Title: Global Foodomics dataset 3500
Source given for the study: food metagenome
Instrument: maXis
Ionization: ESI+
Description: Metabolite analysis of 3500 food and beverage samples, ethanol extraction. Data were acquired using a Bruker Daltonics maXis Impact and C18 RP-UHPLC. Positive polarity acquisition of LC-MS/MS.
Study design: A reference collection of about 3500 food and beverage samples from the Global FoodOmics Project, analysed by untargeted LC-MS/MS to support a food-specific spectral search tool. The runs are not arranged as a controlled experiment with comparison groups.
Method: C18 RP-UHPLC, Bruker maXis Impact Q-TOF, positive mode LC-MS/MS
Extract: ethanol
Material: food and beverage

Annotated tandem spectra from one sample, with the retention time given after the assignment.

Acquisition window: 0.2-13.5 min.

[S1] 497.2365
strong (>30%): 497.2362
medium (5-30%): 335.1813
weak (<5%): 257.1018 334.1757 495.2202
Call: Likely formula C23H38O10 ([M+Na]+, ion C23H38NaO10+). Likely class: Fatty Acyls. This ion alone may not settle the call. Confidence 0.92. Eluted at 3.6 min.
Peak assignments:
- 257.1018 C12H17O6+
- 335.1813 C17H28NaO5+
- 497.2362 C23H38NaO10+ precursor

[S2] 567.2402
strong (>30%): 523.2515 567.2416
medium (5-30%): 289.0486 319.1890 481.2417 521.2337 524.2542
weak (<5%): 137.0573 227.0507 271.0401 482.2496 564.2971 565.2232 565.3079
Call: Likely formula C26H40O12 ([M+Na]+, ion C26H40NaO12+). Confidence 0.94. Eluted at 5.0 min.
Peak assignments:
- 227.0507 C8H12NaO6+
- 319.1890 C19H27O4+
- 521.2337 C25H38NaO10+ (CH2O2 lost)
- 523.2515 C25H40NaO10+ (CO2 lost)
- 567.2416 C26H40NaO12+ precursor

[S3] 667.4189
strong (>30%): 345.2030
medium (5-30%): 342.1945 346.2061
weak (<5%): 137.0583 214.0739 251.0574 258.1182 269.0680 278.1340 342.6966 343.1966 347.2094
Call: Ion formula C38H60NaO8+; adduct and structure open. Likely class: Phenols. Confidence 1.00. Eluted at 6.6 min.
Peak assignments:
- 137.0583 C8H9O2+

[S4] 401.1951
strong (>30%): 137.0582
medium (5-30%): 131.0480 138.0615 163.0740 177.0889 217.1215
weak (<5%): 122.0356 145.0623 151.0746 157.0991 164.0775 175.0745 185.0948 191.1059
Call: Ion formula C23H29O6+; adduct and structure open. Confidence 1.00. Eluted at 6.0 min.
Peak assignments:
- 131.0480 C9H7O+
- 137.0582 C8H9O2+
- 163.0740 C10H11O2+
- 177.0889 C11H13O2+
- 185.0948 C13H13O+
- 217.1215 C14H17O2+
Possible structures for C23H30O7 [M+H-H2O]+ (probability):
- COc1cc(CCC(O)CC(CCc2ccc(O)c(OC)c2)OC(C)=O)ccc1O (0.15)
- something else (0.85)

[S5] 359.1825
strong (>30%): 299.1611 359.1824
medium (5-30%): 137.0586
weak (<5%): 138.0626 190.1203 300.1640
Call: Likely formula C19H28O5 ([M+Na]+, ion C19H28NaO5+). Confidence 0.99. Eluted at 6.6 min.
Peak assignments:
- 137.0586 C8H9O2+
- 359.1824 C19H28NaO5+ precursor
Possible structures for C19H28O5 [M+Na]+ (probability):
- [6]-Gingerol monoacetate, CCCCCC(CC(=O)CCc1ccc(O)c(OC)c1)OC(C)=O (0.43)
- something else (0.57)

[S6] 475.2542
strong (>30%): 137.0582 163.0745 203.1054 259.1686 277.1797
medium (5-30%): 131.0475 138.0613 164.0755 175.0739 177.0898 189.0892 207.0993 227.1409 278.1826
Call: Likely formula C23H38O10 ([M+H]+, ion C23H39O10+). Confidence 0.99. Eluted at 3.6 min.
Peak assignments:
- 131.0475 C9H7O+
- 137.0582 C8H9O2+
- 163.0745 C10H11O2+
- 175.0739 C11H11O2+
- 177.0898 C11H13O2+
- 189.0892 C12H13O2+
- 203.1054 C13H15O2+
- 207.0993 C12H15O3+
- 227.1409 C16H19O+
- 259.1686 C17H23O2+
- 277.1797 C17H25O3+

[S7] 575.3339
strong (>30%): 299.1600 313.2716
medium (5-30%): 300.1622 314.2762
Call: Ion formula C34H48NaO6+; adduct and structure open. Confidence 0.94. Eluted at 6.7 min.
Peak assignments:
- 313.2716 C19H37O3+

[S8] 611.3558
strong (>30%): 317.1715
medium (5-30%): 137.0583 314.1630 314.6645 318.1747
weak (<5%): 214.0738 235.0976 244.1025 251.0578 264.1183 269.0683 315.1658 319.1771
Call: Ion formula C34H52NaO8+; adduct and structure open. Likely class: Phenols. Confidence 1.00. Eluted at 5.7 min.
Peak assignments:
- 137.0583 C8H9O2+

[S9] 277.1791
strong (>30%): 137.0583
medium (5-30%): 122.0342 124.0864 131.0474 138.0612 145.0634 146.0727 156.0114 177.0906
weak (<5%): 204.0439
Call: Ion formula C17H25O3+; adduct and structure open. Confidence 1.00. Eluted at 6.6 min.
Peak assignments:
- 131.0474 C9H7O+
- 137.0583 C8H9O2+
- 145.0634 C10H9O+
- 177.0906 C11H13O2+
Possible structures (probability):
- 6-Gingerol, CCCCCC(O)CC(=O)CCc1ccc(O)c(OC)c1 as [M+H-H2O]+ (0.30)
- shogaol, CCCCCC=CC(=O)CCc1ccc(O)c(OC)c1 as [M+H]+ (0.25)
- something else (0.45)

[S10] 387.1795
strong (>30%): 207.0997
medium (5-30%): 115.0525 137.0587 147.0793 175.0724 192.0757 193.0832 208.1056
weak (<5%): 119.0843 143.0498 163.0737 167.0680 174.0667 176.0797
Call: Ion formula C22H27O6+; adduct and structure open. Confidence 1.00. Eluted at 4.8 min.
Peak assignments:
- 115.0525 C9H7+
- 137.0587 C8H9O2+
- 147.0793 C10H11O+
- 167.0680 C9H11O3+
- 175.0724 C11H11O2+
- 193.0832 C11H13O3+
- 207.0997 C12H15O3+

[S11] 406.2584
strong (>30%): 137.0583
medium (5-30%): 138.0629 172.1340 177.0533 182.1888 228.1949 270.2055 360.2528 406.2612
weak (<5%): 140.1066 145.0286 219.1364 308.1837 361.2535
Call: Likely formula C23H35NO5 ([M+H]+, ion C23H36NO5+). Confidence 0.98. Eluted at 6.6 min.
Peak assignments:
- 137.0583 C8H9O2+
- 145.0286 C9H5O2+
- 177.0533 C10H9O3+
- 182.1888 C12H24N+
- 228.1949 C13H26NO2+
- 270.2055 C15H28NO3+
- 308.1837 C17H26NO4+ (C6H10O lost)
- 360.2528 C22H34NO3+ (CH2O2 lost)

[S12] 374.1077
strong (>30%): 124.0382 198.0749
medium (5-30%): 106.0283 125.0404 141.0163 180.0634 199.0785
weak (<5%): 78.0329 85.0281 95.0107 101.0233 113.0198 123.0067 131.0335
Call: Likely formula C15H19NO10 ([M+H]+, ion C15H20NO10+). Confidence 0.97. Eluted at 0.5 min.
Peak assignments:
- 106.0283 C6H4NO+
- 124.0382 C6H6NO2+
- 141.0163 C6H5O4+
- 180.0634 C9H10NO3+
- 198.0749 C9H12NO4+
Possible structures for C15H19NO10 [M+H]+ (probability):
- O=C(OCC(O)COC1OC(C(=O)O)C(O)C(O)C1O)c1cccnc1 (in silico) (0.15)
- O=C(OCC(CO)OC1OC(C(=O)O)C(O)C(O)C1O)c1cccnc1 (in silico) (0.06)
- something else (0.79)

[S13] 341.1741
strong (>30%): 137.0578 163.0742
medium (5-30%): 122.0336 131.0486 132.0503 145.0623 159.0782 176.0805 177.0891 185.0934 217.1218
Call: Ion formula C21H25O4+; adduct and structure open. Confidence 1.00. Eluted at 4.6 min.
Peak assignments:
- 131.0486 C9H7O+
- 137.0578 C8H9O2+
- 145.0623 C10H9O+
- 159.0782 C11H11O+
- 163.0742 C10H11O2+
- 177.0891 C11H13O2+
- 185.0934 C13H13O+
- 217.1218 C14H17O2+

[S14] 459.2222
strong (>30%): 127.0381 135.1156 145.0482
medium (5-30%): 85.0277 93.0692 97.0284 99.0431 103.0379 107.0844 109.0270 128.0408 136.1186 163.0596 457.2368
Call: Ion formula C22H35O10+; adduct and structure open. Confidence 0.99. Eluted at 3.9 min.
Peak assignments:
- 85.0277 C4H5O2+
- 93.0692 C7H9+
- 97.0284 C5H5O2+
- 99.0431 C5H7O2+
- 103.0379 C4H7O3+
- 107.0844 C8H11+
- 109.0270 C6H5O2+
- 127.0381 C6H7O3+
- 135.1156 C10H15+
- 145.0482 C6H9O4+
- 163.0596 C6H11O5+

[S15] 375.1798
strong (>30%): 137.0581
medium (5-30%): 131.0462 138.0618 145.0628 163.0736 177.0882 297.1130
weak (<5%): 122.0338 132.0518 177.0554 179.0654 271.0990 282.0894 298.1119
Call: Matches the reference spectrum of Hexahydrocurcumin. Formula C21H26O6, ion [M+H]+, structure COc1cc(CCC(=O)CC(O)CCc2ccc(O)c(OC)c2)ccc1O. Eluted at 4.8 min.
Peak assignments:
- 137.0581 C8H9O2+ (*Cc1ccc(O)c(OC)c1)
- 145.0628 C10H9O+
- 163.0736 C10H11O2+
- 177.0882 C11H13O2+

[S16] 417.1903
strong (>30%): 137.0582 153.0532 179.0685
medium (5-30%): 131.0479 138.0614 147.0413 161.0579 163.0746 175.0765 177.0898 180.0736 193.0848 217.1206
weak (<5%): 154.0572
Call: Ion formula C23H29O7+; adduct and structure open. Confidence 1.00. Eluted at 5.5 min.
Peak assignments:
- 131.0479 C9H7O+
- 137.0582 C8H9O2+
- 147.0413 C9H7O2+
- 153.0532 C8H9O3+
- 161.0579 C10H9O2+
- 163.0746 C10H11O2+
- 177.0898 C11H13O2+
- 179.0685 C10H11O3+
- 193.0848 C11H13O3+
- 217.1206 C14H17O2+

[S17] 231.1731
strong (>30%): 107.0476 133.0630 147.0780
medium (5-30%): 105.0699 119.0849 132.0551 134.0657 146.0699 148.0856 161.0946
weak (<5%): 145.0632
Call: Ion formula C16H23O+; adduct and structure open. Confidence 1.00. Eluted at 5.4 min.
Peak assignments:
- 105.0699 C8H9+
- 107.0476 C7H7O+
- 119.0849 C9H11+
- 133.0630 C9H9O+ (C7H14 lost)
- 145.0632 C10H9O+ (C6H14 lost)
- 147.0780 C10H11O+ (C6H12 lost)
- 161.0946 C11H13O+ (C5H10 lost)

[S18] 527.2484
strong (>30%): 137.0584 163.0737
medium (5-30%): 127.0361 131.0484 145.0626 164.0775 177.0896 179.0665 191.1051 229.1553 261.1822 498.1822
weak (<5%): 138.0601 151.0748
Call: Ion formula C26H39O11+; adduct and structure open. Confidence 0.96. Eluted at 5.0 min.
Peak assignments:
- 131.0484 C9H7O+
- 137.0584 C8H9O2+
- 145.0626 C10H9O+
- 163.0737 C10H11O2+
- 177.0896 C11H13O2+
- 191.1051 C12H15O2+
- 229.1553 C16H21O+
- 261.1822 C17H25O2+

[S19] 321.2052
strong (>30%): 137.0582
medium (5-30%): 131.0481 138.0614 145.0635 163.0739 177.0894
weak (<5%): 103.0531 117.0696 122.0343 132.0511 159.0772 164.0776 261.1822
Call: Ion formula C19H29O4+; adduct and structure open. Confidence 1.00. Eluted at 7.0 min.
Peak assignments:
- 103.0531 C8H7+
- 131.0481 C9H7O+
- 137.0582 C8H9O2+
- 145.0635 C10H9O+
- 163.0739 C10H11O2+
- 177.0894 C11H13O2+

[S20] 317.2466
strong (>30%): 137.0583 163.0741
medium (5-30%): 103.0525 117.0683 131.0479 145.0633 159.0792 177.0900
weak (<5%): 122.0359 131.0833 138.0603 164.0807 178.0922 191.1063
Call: Ion formula C21H33O2+; adduct and structure open. Confidence 1.00. Eluted at 7.1 min.
Peak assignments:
- 103.0525 C8H7+
- 117.0683 C9H9+
- 131.0479 C9H7O+
- 137.0583 C8H9O2+
- 145.0633 C10H9O+
- 159.0792 C11H11O+
- 163.0741 C10H11O2+
- 177.0900 C11H13O2+
- 191.1063 C12H15O2+
Possible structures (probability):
- CCCCCCCCCC=CC(O)CCc1ccc(O)c(OC)c1 as [M+H-H2O]+ (in silico) (0.06)
- 1-(4-hydroxy-3-methoxyphenyl)tetradecane-3,5-diol, CCCCCCCCCC(O)CC(O)CCc1ccc(O)c(OC)c1 as [M+H-2H2O]+ (0.05)
- something else (0.89)

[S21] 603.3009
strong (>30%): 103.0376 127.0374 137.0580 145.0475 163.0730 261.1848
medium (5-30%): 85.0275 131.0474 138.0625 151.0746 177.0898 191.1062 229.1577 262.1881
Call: Ion formula C29H47O13+; adduct and structure open. Confidence 0.96. Eluted at 5.0 min.
Peak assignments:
- 85.0275 C4H5O2+
- 103.0376 C4H7O3+
- 127.0374 C6H7O3+
- 131.0474 C9H7O+
- 137.0580 C8H9O2+
- 145.0475 C6H9O4+
- 151.0746 C9H11O2+
- 163.0730 C10H11O2+
- 177.0898 C11H13O2+
- 191.1062 C12H15O2+
- 229.1577 C16H21O+
- 261.1848 C17H25O2+

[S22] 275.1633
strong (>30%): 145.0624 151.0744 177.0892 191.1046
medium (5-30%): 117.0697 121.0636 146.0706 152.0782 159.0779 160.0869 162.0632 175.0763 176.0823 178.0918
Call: Ion formula C17H23O3+; adduct and structure open. Confidence 0.99. Eluted at 6.0 min.
Peak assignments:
- 117.0697 C9H9+
- 121.0636 C8H9O+
- 145.0624 C10H9O+
- 151.0744 C9H11O2+
- 159.0779 C11H11O+
- 177.0892 C11H13O2+ (C6H10O lost)
- 191.1046 C12H15O2+ (C5H8O lost)

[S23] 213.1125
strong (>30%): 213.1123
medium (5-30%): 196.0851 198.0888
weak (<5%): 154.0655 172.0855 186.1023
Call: Ion formula C12H13N4+; adduct and structure open. Confidence 0.97. Eluted at 3.0 min.
Peak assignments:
- 154.0655 C11H8N+ (CH5N3 lost)
- 172.0855 C10H10N3+ (C2H3N lost)
- 186.1023 C11H12N3+ (HCN lost)
- 196.0851 C12H10N3+ (NH3 lost)
- 213.1123 C12H13N4+ precursor

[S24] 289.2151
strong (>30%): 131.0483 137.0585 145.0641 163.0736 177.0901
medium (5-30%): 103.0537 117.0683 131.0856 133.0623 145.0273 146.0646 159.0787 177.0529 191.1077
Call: Ion formula C19H29O2+; adduct and structure open. Confidence 1.00. Eluted at 6.4 min.
Peak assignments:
- 103.0537 C8H7+
- 117.0683 C9H9+
- 131.0483 C9H7O+
- 131.0856 C10H11+
- 133.0623 C9H9O+
- 137.0585 C8H9O2+
- 145.0641 C10H9O+
- 159.0787 C11H11O+
- 163.0736 C10H11O2+
- 177.0901 C11H13O2+

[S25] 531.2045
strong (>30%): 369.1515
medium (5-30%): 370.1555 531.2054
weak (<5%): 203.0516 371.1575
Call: Likely formula C22H36O13 ([M+Na]+, ion C22H36NaO13+). Confidence 0.99. Eluted at 3.4 min.

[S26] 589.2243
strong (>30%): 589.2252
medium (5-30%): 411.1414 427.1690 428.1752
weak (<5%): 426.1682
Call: Likely formula C28H38O12 ([M+Na]+, ion C28H38NaO12+). Confidence 0.99. Eluted at 4.1 min.
Peak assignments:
- 427.1690 C22H28NaO7+
- 589.2252 C28H38NaO12+ precursor

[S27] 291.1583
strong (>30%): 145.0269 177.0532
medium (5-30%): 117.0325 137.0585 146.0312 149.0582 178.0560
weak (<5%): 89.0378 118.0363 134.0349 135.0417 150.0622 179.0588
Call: Likely formula C17H22O4 ([M+H]+, ion C17H23O4+). Confidence 0.97. Eluted at 6.0 min.
Peak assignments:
- 117.0325 C8H5O+
- 137.0585 C8H9O2+
- 145.0269 C9H5O2+
- 149.0582 C9H9O2+
- 177.0532 C10H9O3+
Possible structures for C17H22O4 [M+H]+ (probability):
- [6]-Dehydrogingerdione, CCCCCC(=O)CC(=O)C=Cc1ccc(O)c(OC)c1 (0.33)
- something else (0.67)

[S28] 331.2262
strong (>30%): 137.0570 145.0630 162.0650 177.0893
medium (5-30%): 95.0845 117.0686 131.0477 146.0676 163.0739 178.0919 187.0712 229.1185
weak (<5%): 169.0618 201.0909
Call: Ion formula C21H31O3+; adduct and structure open. Confidence 0.99. Eluted at 6.9 min.
Peak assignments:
- 95.0845 C7H11+
- 117.0686 C9H9+
- 131.0477 C9H7O+
- 137.0570 C8H9O2+
- 145.0630 C10H9O+
- 163.0739 C10H11O2+
- 169.0618 C12H9O+
- 177.0893 C11H13O2+
- 201.0909 C13H13O2+
- 229.1185 C15H17O2+

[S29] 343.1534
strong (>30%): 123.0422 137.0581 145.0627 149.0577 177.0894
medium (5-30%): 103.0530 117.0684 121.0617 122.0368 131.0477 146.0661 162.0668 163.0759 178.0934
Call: Ion formula C20H23O5+; adduct and structure open. Likely class: Diarylheptanoids. Confidence 1.00. Eluted at 4.4 min.
Peak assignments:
- 103.0530 C8H7+
- 117.0684 C9H9+
- 123.0422 C7H7O2+
- 131.0477 C9H7O+
- 137.0581 C8H9O2+
- 145.0627 C10H9O+
- 149.0577 C9H9O2+
- 177.0894 C11H13O2+

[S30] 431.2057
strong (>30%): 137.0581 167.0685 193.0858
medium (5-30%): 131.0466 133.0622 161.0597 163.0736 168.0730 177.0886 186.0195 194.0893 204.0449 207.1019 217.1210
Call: Ion formula C24H31O7+; adduct and structure open. Confidence 1.00. Eluted at 5.9 min.
Peak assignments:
- 131.0466 C9H7O+
- 133.0622 C9H9O+
- 137.0581 C8H9O2+
- 161.0597 C10H9O2+
- 163.0736 C10H11O2+
- 167.0685 C9H11O3+
- 177.0886 C11H13O2+
- 193.0858 C11H13O3+
- 207.1019 C12H15O3+
- 217.1210 C14H17O2+

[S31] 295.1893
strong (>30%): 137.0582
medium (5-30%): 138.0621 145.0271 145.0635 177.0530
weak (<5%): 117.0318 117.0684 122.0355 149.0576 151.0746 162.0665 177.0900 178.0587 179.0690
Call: Likely formula C17H26O4 ([M+H]+, ion C17H27O4+). Confidence 1.00. Eluted at 5.8 min.
Peak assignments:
- 137.0582 C8H9O2+
- 145.0271 C9H5O2+
- 145.0635 C10H9O+
- 177.0900 C11H13O2+
Possible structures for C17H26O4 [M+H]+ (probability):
- 6-Gingerol, CCCCCC(O)CC(=O)CCc1ccc(O)c(OC)c1 (0.20)
- something else (0.80)
